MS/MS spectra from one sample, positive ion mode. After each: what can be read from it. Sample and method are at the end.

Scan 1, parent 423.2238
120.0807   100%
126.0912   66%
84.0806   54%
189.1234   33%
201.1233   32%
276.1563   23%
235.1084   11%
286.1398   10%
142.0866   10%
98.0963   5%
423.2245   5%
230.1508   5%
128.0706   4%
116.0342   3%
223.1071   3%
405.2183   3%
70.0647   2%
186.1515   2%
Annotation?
C20H31N4O6+; most likely C20H30N4O6 as [M+H]+. No structure assigned. (p = 0.99). Observed at 97 s.
Assigned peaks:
m/z 84.0806 C5H10N+
m/z 98.0963 C6H12N+
m/z 120.0807 C8H10N+
m/z 126.0912 C7H12NO+
m/z 142.0866 C7H12NO2+
m/z 189.1234 C8H17N2O3+
m/z 201.1233 C9H17N2O3+
m/z 286.1398 C12H20N3O5+
m/z 423.2245 C20H31N4O6+ precursor
Structure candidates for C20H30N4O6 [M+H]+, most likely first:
CC(=O)NCCCCC(NC(=O)C(CO)NC(=O)C(N)Cc1ccccc1)C(=O)O (in silico), p=0.20
something else, p=0.80

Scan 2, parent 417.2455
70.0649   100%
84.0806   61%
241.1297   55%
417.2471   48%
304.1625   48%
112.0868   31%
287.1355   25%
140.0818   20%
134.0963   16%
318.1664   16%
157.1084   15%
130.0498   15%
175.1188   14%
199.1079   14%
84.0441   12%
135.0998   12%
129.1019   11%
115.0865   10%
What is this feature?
C17H33N6O6+; most likely C17H32N6O6 as [M+H]+. No structure assigned. (p = 0.94). Observed at 99 s.
Assigned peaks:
m/z 70.0649 C4H8N+
m/z 84.0441 C4H6NO+
m/z 84.0806 C5H10N+
m/z 112.0868 C5H10N3+
m/z 115.0865 C5H11N2O+
m/z 129.1019 C6H13N2O+
m/z 130.0498 C5H8NO3+
m/z 134.0963 C9H12N+
m/z 140.0818 C6H10N3O+
m/z 157.1084 C6H13N4O+
m/z 175.1188 C6H15N4O2+
m/z 199.1079 C9H15N2O3+
m/z 241.1297 C10H17N4O3+
m/z 287.1355 C11H19N4O5+
m/z 318.1664 C13H24N3O6+
m/z 417.2471 C17H33N6O6+ precursor

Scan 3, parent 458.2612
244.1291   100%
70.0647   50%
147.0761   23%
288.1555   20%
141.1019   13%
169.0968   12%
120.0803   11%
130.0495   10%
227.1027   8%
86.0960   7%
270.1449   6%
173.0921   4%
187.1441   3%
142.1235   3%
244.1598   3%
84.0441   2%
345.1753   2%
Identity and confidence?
C20H36N5O7+; most likely C20H35N5O7 as [M+H]+. No structure assigned. Likely class: Polypeptides. (p = 0.98). Observed at 101 s.
Assigned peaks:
m/z 70.0647 C4H8N+
m/z 86.0960 C5H12N+
m/z 120.0803 C8H10N+
m/z 130.0495 C5H8NO3+
m/z 141.1019 C7H13N2O+
m/z 147.0761 C5H11N2O3+
m/z 169.0968 C8H13N2O2+
m/z 227.1027 C10H15N2O4+
m/z 244.1291 C10H18N3O4+
m/z 270.1449 C12H20N3O4+
m/z 288.1555 C12H22N3O5+
Structure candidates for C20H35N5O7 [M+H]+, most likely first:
CC(C)CC(N)C(=O)NC(C(=O)N1CCCC1C(=O)NC(CCC(N)=O)C(=O)O)C(C)O (in silico), p=0.06
CCC(C)C(N)C(=O)NC(C(=O)N1CCCC1C(=O)NC(CCC(N)=O)C(=O)O)C(C)O (in silico), p=0.05
something else, p=0.89

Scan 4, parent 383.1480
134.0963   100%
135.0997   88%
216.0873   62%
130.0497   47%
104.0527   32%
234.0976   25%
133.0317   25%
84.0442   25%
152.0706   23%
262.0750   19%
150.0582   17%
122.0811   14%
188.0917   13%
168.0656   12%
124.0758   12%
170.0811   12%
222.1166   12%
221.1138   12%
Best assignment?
C14H27N2O8S+; most likely C14H26N2O8S as [M+H]+. No structure assigned. Likely class: Carboxylic acids and derivatives. (p = 0.97). Observed at 102 s.
Assigned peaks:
m/z 84.0442 C4H6NO+
m/z 104.0527 C4H10NS+
m/z 122.0811 C4H12NO3+
m/z 124.0758 C7H10NO+
m/z 130.0497 C5H8NO3+
m/z 133.0317 C5H9O2S+
m/z 134.0963 C9H12N+
m/z 150.0582 C5H12NO2S+
m/z 152.0706 C8H10NO2+
m/z 168.0656 C8H10NO3+
m/z 170.0811 C8H12NO3+
m/z 188.0917 C8H14NO4+
m/z 216.0873 C9H14NO5+
m/z 221.1138 C8H17N2O5+
m/z 234.0976 C9H16NO6+
m/z 262.0750 C10H16NO5S+
Structure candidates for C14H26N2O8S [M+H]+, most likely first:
CSCCC(NC(=O)CCC(NCC(O)C(O)CO)C(=O)O)C(=O)O (in silico), p=0.19
something else, p=0.81

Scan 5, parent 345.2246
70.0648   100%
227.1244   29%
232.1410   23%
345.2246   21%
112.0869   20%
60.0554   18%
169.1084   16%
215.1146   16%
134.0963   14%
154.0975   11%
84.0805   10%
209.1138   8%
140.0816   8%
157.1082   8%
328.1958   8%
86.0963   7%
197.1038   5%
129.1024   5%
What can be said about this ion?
C14H29N6O4+; most likely C14H28N6O4 as [M+H]+. No structure assigned. (p = 0.99). Observed at 102 s.
Assigned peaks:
m/z 70.0648 C4H8N+
m/z 84.0805 C5H10N+
m/z 86.0963 C5H12N+
m/z 112.0869 C5H10N3+
m/z 129.1024 C6H13N2O+
m/z 134.0963 C9H12N+
m/z 140.0816 C6H10N3O+
m/z 154.0975 C7H12N3O+
m/z 157.1082 C6H13N4O+
m/z 169.1084 C7H13N4O+
m/z 197.1038 C8H13N4O2+
m/z 227.1244 C8H15N6O2+
m/z 232.1410 C8H18N5O3+
m/z 345.2246 C14H29N6O4+ precursor

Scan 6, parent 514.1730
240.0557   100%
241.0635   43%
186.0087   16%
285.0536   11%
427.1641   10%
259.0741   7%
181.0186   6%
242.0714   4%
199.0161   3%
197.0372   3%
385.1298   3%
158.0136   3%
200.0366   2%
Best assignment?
Unknown. Observed at 102 s.

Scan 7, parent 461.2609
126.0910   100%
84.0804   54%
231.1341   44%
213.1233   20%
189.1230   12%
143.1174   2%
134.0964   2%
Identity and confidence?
The ion is C20H37N4O8+. Likely class: Carboxylic acids and derivatives. (p = 1.00). Observed at 104 s.
Assigned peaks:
m/z 84.0804 C5H10N+
m/z 126.0910 C7H12NO+
m/z 189.1230 C8H17N2O3+
m/z 213.1233 C10H17N2O3+
m/z 231.1341 C10H19N2O4+
Structure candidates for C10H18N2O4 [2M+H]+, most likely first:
N,N'-Diacetyl-lysine, CC(=O)NCCCCC(NC(C)=O)C(=O)O, p=0.30
something else, p=0.70

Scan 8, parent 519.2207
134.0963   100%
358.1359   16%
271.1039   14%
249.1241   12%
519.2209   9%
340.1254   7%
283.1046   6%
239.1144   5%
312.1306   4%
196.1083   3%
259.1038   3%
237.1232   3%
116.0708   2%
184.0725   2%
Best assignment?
Unknown. Observed at 106 s.

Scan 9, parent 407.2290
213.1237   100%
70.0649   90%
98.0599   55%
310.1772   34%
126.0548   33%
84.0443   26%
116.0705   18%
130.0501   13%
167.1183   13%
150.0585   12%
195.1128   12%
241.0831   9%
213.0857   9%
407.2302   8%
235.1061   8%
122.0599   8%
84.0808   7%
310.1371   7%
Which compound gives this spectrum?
C20H31N4O5+; most likely C20H30N4O5 as [M+H]+. No structure assigned. (p = 0.96). Observed at 108 s.
Assigned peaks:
m/z 70.0649 C4H8N+
m/z 84.0443 C4H6NO+
m/z 84.0808 C5H10N+
m/z 98.0599 C5H8NO+
m/z 116.0705 C5H10NO2+
m/z 122.0599 C7H8NO+
m/z 126.0548 C6H8NO2+
m/z 130.0501 C5H8NO3+
m/z 167.1183 C9H15N2O+
m/z 195.1128 C10H15N2O2+
m/z 213.1237 C10H17N2O3+
m/z 310.1772 C17H26O5+•
m/z 407.2302 C20H31N4O5+ precursor
Structure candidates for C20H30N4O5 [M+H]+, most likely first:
O=C(O)C1CCCN1C(=O)C1CCCN1C(=O)C1CCCN1C(=O)C1CCCN1 (in silico), p=0.22
O=C(OC(=O)C1CCCN1C(=O)C1CCCN1)C1CCCN1C(=O)C1CCCN1, p=0.03
something else, p=0.75

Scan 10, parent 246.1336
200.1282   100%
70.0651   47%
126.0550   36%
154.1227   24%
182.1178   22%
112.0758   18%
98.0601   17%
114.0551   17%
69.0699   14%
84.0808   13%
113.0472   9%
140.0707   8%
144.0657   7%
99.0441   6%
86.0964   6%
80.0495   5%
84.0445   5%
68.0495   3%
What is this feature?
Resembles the [M+H]+ spectrum of Leucinopine (CC(C)CC(NC(CCC(=O)O)C(=O)O)C(=O)O, m/z 262.1285); the precursor differs by -O. (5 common, 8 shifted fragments) Likely C11H19NO5, observed as [M+H]+. The scaffold is a hypothesis. Observed at 109 s.
Assigned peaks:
m/z 68.0495 C4H6N+
m/z 69.0699 C5H9+
m/z 70.0651 C4H8N+
m/z 80.0495 C5H6N+
m/z 84.0445 C4H6NO+
m/z 84.0808 C5H10N+
m/z 86.0964 C5H12N+
m/z 98.0601 C5H8NO+
m/z 112.0758 C6H10NO+
m/z 114.0551 C5H8NO2+
m/z 126.0550 C6H8NO2+
m/z 140.0707 C7H10NO2+
m/z 144.0657 C6H10NO3+
m/z 154.1227 C9H16NO+
m/z 182.1178 C10H16NO2+
m/z 200.1282 C10H18NO3+

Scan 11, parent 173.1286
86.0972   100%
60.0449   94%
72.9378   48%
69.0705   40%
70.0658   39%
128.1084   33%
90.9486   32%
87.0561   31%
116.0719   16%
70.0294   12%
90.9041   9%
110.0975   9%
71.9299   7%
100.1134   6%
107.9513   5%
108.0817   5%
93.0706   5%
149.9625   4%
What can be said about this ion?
The ion is C8H17N2O2+. Likely class: Carboxylic acids and derivatives. May be an in-source fragment. (p = 0.99). Observed at 110 s.
Assigned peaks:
m/z 60.0449 C2H6NO+
m/z 69.0705 C5H9+
m/z 70.0294 C3H4NO+
m/z 70.0658 C4H8N+
m/z 86.0972 C5H12N+
m/z 87.0561 C3H7N2O+
m/z 93.0706 C7H9+

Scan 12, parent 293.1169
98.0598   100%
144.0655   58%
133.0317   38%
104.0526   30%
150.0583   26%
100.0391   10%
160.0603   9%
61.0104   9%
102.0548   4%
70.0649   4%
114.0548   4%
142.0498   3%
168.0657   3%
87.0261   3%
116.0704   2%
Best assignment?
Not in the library, but it fragments like gamma-Glutamylmethionine (CSCCC(NC(=O)CCC(N)C(=O)O)C(=O)O) offset by +14.0157 = +CH2. (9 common, 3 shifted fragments) So [M+H]+ of C11H20N2O5S. Reads as one more CH2 (methylated form or homolog). The formula is firmer than the structure. Observed at 110 s.
Assigned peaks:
m/z 61.0104 C2H5S+
m/z 70.0649 C4H8N+
m/z 87.0261 C4H7S+
m/z 98.0598 C5H8NO+
m/z 102.0548 C4H8NO2+
m/z 104.0526 C4H10NS+
m/z 116.0704 C5H10NO2+
m/z 133.0317 C5H9O2S+
m/z 144.0655 C6H10NO3+
m/z 150.0583 C5H12NO2S+
m/z 168.0657 C8H10NO3+

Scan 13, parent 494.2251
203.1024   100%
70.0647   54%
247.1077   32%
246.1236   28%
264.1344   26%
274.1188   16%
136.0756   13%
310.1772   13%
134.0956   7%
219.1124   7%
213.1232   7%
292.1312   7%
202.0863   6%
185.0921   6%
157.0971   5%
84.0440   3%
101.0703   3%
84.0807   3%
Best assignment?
C22H32N5O8+; most likely C22H31N5O8 as [M+H]+. No structure assigned. Likely class: Polypeptides. (p = 0.99). Observed at 111 s.
Assigned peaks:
m/z 70.0647 C4H8N+
m/z 134.0956 C9H12N+
m/z 136.0756 C8H10NO+
m/z 157.0971 C7H13N2O2+
m/z 185.0921 C8H13N2O3+
m/z 202.0863 C12H12NO2+
m/z 203.1024 C8H15N2O4+
m/z 213.1232 C10H17N2O3+
m/z 219.1124 C12H15N2O2+
m/z 246.1236 C13H16N3O2+
m/z 247.1077 C13H15N2O3+
m/z 264.1344 C13H18N3O3+
m/z 274.1188 C14H16N3O3+
m/z 310.1772 C17H26O5+•
Structure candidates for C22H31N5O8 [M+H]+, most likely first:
NC(=O)CCC(N)C(=O)NC(Cc1ccc(O)cc1)C(=O)N1CCCC1C(=O)NC(CO)C(=O)O (in silico), p=0.22
something else, p=0.78

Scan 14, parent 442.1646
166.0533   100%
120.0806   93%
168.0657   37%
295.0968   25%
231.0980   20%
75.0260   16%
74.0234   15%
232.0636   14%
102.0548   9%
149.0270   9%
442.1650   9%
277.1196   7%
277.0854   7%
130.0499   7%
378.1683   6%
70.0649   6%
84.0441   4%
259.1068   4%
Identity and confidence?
C19H28N3O7S+; most likely C19H27N3O7S as [M+H]+. No structure assigned. Likely class: Carboxylic acids and derivatives. (p = 1.00). Observed at 112 s.
Assigned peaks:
m/z 70.0649 C4H8N+
m/z 74.0234 C2H4NO2+
m/z 75.0260 C3H7S+
m/z 84.0441 C4H6NO+
m/z 102.0548 C4H8NO2+
m/z 120.0806 C8H10N+
m/z 130.0499 C5H8NO3+
m/z 149.0270 C5H9O3S+
m/z 166.0533 C5H12NO3S+
m/z 168.0657 C8H10NO3+
m/z 231.0980 C9H15N2O5+
m/z 232.0636 C9H14NO4S+
m/z 295.0968 C18H15O4+
m/z 442.1650 C19H28N3O7S+ precursor

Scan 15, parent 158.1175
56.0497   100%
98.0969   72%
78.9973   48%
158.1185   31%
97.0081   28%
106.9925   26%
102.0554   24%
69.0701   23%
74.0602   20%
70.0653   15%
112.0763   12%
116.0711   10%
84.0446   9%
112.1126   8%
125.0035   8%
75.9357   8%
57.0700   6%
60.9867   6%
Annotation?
The ion is C8H16NO2+. (p = 0.99). Observed at 112 s.
Assigned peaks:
m/z 56.0497 C3H6N+
m/z 57.0700 C4H9+
m/z 69.0701 C5H9+
m/z 70.0653 C4H8N+
m/z 74.0602 C3H8NO+
m/z 84.0446 C4H6NO+
m/z 98.0969 C6H12N+
m/z 102.0554 C4H8NO2+
m/z 112.0763 C6H10NO+
m/z 112.1126 C7H14N+
m/z 116.0711 C5H10NO2+
m/z 158.1185 C8H16NO2+ precursor

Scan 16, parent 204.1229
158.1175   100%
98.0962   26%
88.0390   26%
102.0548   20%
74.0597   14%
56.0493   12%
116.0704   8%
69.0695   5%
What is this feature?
The ion is C9H18NO4+. (p = 1.00). Observed at 112 s.
Assigned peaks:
m/z 56.0493 C3H6N+
m/z 69.0695 C5H9+
m/z 74.0597 C3H8NO+
m/z 88.0390 C3H6NO2+
m/z 98.0962 C6H12N+
m/z 102.0548 C4H8NO2+
m/z 116.0704 C5H10NO2+
m/z 158.1175 C8H16NO2+

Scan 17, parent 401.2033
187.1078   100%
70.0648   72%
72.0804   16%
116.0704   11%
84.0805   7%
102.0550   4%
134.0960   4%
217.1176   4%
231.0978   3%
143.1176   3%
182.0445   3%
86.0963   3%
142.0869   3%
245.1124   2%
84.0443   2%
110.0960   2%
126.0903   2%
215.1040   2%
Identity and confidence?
C17H29N4O7+; most likely C17H28N4O7 as [M+H]+. No structure assigned. Likely class: Polypeptides. (p = 0.92). Observed at 113 s.
Assigned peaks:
m/z 70.0648 C4H8N+
m/z 72.0804 C4H10N+
m/z 84.0805 C5H10N+
m/z 116.0704 C5H10NO2+
m/z 187.1078 C8H15N2O3+
Structure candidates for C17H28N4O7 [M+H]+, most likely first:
CC(NC(=O)C1CCCN1C(=O)C(CC(=O)O)NC(=O)C(N)C(C)C)C(=O)O (in silico), p=0.16
something else, p=0.84

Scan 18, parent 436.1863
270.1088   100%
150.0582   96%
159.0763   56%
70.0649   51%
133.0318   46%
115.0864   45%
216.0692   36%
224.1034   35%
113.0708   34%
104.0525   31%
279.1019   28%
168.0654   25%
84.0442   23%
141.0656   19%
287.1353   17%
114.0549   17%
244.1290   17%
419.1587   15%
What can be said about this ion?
C16H30N5O7S+; most likely C16H29N5O7S as [M+H]+. No structure assigned. Likely class: Carboxylic acids and derivatives. (p = 1.00). Observed at 115 s.
Assigned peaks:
m/z 70.0649 C4H8N+
m/z 84.0442 C4H6NO+
m/z 104.0525 C4H10NS+
m/z 113.0708 C5H9N2O+
m/z 114.0549 C5H8NO2+
m/z 115.0864 C5H11N2O+
m/z 133.0318 C5H9O2S+
m/z 141.0656 C6H9N2O2+
m/z 150.0582 C5H12NO2S+
m/z 159.0763 C6H11N2O3+
m/z 168.0654 C8H10NO3+
m/z 216.0692 C9H14NO3S+
m/z 224.1034 C10H14N3O3+
m/z 244.1290 C10H18N3O4+
m/z 270.1088 C11H16N3O5+
m/z 287.1353 C11H19N4O5+
m/z 419.1587 C16H27N4O7S+
Structure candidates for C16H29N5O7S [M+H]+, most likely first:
CSCCC(NC(=O)CCC(N)C(=O)NC(CCCNC(N)=O)C(=O)O)C(=O)O (in silico), p=0.19
something else, p=0.81

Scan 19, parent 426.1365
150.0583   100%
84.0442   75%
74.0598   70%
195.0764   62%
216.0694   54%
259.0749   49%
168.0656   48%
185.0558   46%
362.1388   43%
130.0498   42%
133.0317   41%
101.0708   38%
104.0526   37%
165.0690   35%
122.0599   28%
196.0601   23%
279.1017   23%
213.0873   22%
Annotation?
C15H28N3O7S2+; most likely C15H27N3O7S2 as [M+H]+. No structure assigned. Likely class: Carboxylic acids and derivatives. (p = 0.97). Observed at 117 s.
Assigned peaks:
m/z 74.0598 C3H8NO+
m/z 84.0442 C4H6NO+
m/z 101.0708 C4H9N2O+
m/z 104.0526 C4H10NS+
m/z 122.0599 C7H8NO+
m/z 130.0498 C5H8NO3+
m/z 133.0317 C5H9O2S+
m/z 150.0583 C5H12NO2S+
m/z 168.0656 C8H10NO3+
m/z 185.0558 C7H9N2O4+
m/z 195.0764 C9H11N2O3+
m/z 196.0601 C9H10NO4+
m/z 213.0873 C9H13N2O4+
m/z 216.0694 C9H14NO3S+
m/z 259.0749 C10H15N2O4S+

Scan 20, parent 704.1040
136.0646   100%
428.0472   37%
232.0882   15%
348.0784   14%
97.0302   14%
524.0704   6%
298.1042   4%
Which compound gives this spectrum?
No annotation. Observed at 118 s.

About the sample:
Source: Amycolatopsis japonicum
Acquired on: Orbitrap ID-X
Preparation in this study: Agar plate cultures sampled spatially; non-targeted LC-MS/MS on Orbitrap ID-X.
Sample metadata: setting: agar plate
Title: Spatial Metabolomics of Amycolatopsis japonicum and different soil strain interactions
